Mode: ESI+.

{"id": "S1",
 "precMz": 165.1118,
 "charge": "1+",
 "ions": [[89.060,0.418,"C4H9O2+ loss of C3H8O2"],[101.060,0.088,"C5H9O2+ loss of C2H8O2"],[103.075,1.000,"C5H11O2+ loss of C2H6O2"],[120.081,0.092],[133.032,0.033],[133.086,0.046,"C6H13O3+ loss of CH4O"]]}
ID: Ion formula C7H17O4+; adduct and structure open. RT 0.6 min.

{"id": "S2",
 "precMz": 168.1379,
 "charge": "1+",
 "ions": [[84.960,0.102],[89.059,0.019],[98.060,0.115,"C5H8NO+ loss of C5H10"],[102.970,0.022],[105.963,0.054],[109.101,0.035,"C8H13+ loss of C2H5NO"],[110.060,0.024,"C6H8NO+ loss of C4H10"],[112.112,0.028,"C7H14N+ loss of C3H4O"],[120.980,0.019],[122.060,0.030],[123.117,0.039,"C9H15+ loss of CH3NO"],[125.096,0.301,"C8H13O+ loss of C2H5N"],[126.055,0.245],[140.107,0.043,"C8H14NO+ loss of C2H4"],[150.055,0.051],[150.091,0.048],[151.111,0.047,"C10H15O+ loss of NH3"],[168.138,1.000,"precursor"]]}
ID: Ion formula C10H18NO+; adduct and structure open. RT 1.3 min.

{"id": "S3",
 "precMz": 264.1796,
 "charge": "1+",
 "ions": [[81.070,0.083,"C6H9+"],[84.081,0.065],[102.091,0.159],[113.059,1.000,"C6H9O2+"],[123.116,0.153,"C9H15+"],[143.094,0.036],[145.049,0.037],[193.137,0.109],[202.107,0.101,"C9H16NO4+ loss of C3H10O"],[219.122,0.034],[246.111,0.065]]}
ID: Tentative composition C12H26NO5+. RT 2.3 min.

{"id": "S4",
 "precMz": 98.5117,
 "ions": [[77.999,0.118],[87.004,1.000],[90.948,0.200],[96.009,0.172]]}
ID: No annotation. RT 3.0 min.

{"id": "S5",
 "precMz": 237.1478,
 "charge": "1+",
 "ions": [[107.085,0.315,"C8H11+"],[109.101,0.166,"C8H13+"],[111.044,0.116,"C6H7O2+"],[121.101,0.150,"C9H13+"],[123.080,0.125,"C8H11O+"],[125.096,0.476,"C8H13O+"],[133.101,0.116,"C10H13+"],[137.096,0.356,"C9H13O+"],[159.116,0.198,"C12H15+ loss of C2H6O3"],[160.068,0.122],[161.096,0.152,"C11H13O+ loss of C3H8O2"],[161.132,0.114,"C12H17+ loss of C2H4O3"],[172.977,0.111],[177.127,0.254,"C12H17O+ loss of C2H4O2"],[179.106,1.000,"C11H15O2+ loss of C3H6O"],[201.127,0.113,"C14H17O+ loss of 2 H2O"],[219.137,0.164,"C14H19O2+ loss of H2O"],[237.149,0.165,"precursor"]]}
ID: Ion formula C14H21O3+; adduct and structure open. RT 3.9 min.

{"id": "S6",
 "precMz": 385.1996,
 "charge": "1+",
 "ions": [[119.085,0.056,"C9H11+"],[133.064,1.000,"C9H9O+"],[163.111,0.126,"C11H15O+"]]}
ID: Ion formula C23H29O5+; adduct and structure open. RT 5.2 min.

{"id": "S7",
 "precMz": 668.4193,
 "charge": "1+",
 "ions": [[83.049,0.116,"C5H7O+"],[85.028,0.509,"C4H5O2+"],[97.065,0.084,"C6H9O+"],[107.085,0.052,"C8H11+"],[111.044,0.195,"C6H7O2+"],[129.054,0.271,"C6H9O3+"],[135.116,0.314,"C10H15+"],[147.065,0.068,"C6H11O4+"],[153.054,0.099,"C8H9O3+"],[153.127,0.852,"C10H17O+"],[171.138,1.000,"C10H19O2+"],[189.148,0.166,"C10H21O3+"],[199.169,0.056,"C12H23O2+"],[239.091,0.102,"C12H15O5+"],[275.111,0.076,"C12H19O7+"],[293.122,0.063,"C12H21O8+"],[341.268,0.087,"C20H37O4+"],[359.278,0.069,"C20H39O5+"]]}
ID: Likely formula C32H58O13 ([M+NH4]+, ion C32H62NO13+). RT 5.2 min.
Chance of each structure for C32H58O13 [M+NH4]+: Rha-Rha-C10-C10, CCCCCCCC(CC(=O)O)OC(=O)CC(CCCCCCC)OC1OC(C)C(O)C(O)C1OC1OC(C)C(O)C(O)C1O, p=0.33; CCCCCCCC(CC(=O)O)OC(=O)CC(CCCCCCC)OC1OC(C)C(O)C(OC2OC(C)C(O)C(O)C2O)C1O, p=0.06; other, p=0.61

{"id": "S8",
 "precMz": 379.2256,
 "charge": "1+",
 "ions": [[149.096,0.066,"C10H13O+"],[159.080,0.102,"C11H11O+"],[161.096,0.051,"C11H13O+"],[189.090,0.483,"C12H13O2+"],[201.127,0.126,"C14H17O+"],[267.137,0.076,"C18H19O2+"],[277.121,0.055,"C19H17O2+"],[293.116,0.058,"C19H17O3+ loss of C6H14"],[308.176,0.039],[309.183,0.048,"C21H25O2+ loss of C4H6O"],[319.168,0.051,"C22H23O2+ loss of C3H8O"],[321.147,0.317,"C21H21O3+ loss of C4H10"],[336.171,0.306,"C22H24O3+•"],[337.179,0.161,"C22H25O3+ loss of C3H6"],[349.179,0.061,"C23H25O3+ loss of C2H6"],[351.231,0.634,"C24H31O2+ loss of CO"],[364.202,0.032],[379.226,1.000,"precursor"]]}
ID: Tentative composition C25H31O3+. RT 5.3 min.

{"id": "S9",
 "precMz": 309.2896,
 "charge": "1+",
 "ions": [[83.049,0.036],[98.096,0.076,"C6H12N+"],[109.101,0.030],[112.075,0.092,"C6H10NO+"],[126.091,0.039],[168.138,1.000,"C10H18NO+"],[309.289,0.522,"precursor"]]}
ID: Likely formula C19H36N2O ([M+H]+, ion C19H37N2O+). RT 6.3 min.

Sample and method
Organism or sample type: Homo sapiens
MS platform: Q Exactive
Study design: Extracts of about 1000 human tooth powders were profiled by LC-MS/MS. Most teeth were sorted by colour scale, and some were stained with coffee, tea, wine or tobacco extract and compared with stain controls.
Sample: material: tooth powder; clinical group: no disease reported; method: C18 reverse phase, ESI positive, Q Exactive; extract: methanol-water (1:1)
Study: phase2 1000 teeth
Accession: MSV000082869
